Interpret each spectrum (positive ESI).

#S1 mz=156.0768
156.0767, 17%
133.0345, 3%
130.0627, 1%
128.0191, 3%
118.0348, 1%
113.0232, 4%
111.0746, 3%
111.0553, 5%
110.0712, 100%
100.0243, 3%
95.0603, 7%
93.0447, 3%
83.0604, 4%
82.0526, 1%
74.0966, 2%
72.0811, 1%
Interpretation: [M+H]+ of histidine (C6H9N3O2); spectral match. NC(Cc1cnc[nH]1)C(=O)O A positional isomer or stereoisomer could give the same spectrum. (Organic acids and derivatives > Carboxylic acids and derivatives). It comes off at 16 s.

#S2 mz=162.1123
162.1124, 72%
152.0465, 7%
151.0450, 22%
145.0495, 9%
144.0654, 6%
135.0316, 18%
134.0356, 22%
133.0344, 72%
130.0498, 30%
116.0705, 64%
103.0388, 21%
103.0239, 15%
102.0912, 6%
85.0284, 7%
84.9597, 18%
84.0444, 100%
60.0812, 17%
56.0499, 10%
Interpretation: Ion formula C7H16NO3+; adduct and structure open. Estimated probability 0.98. It comes off at 16 s.

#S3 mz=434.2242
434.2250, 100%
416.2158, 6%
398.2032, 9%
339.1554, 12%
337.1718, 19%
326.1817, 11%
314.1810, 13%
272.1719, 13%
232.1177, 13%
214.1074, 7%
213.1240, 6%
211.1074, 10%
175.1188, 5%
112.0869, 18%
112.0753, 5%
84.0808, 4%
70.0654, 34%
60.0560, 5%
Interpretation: Ion C17H32N5O8+, likely [M+H]+ of C17H31N5O8; structure open. Class: Carboxylic acids and derivatives. Estimated probability 0.97. It comes off at 19 s.

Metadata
Organism: Mus musculus
MS platform: Q Exactive
Preparation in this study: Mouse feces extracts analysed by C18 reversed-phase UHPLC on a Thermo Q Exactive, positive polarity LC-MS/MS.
Study design: Fecal metabolomics of mice on different diets (high-fat, low-fat, normal chow) comparing wild type with Fpr1 knockout mice, plus ob/ob mice. The study asks how Fpr1 loss and diet shape the gut metabolome in type 2 diabetes models.
Medium: high-fat diet
Material: feces
Title: SEED - Fpr1
Repository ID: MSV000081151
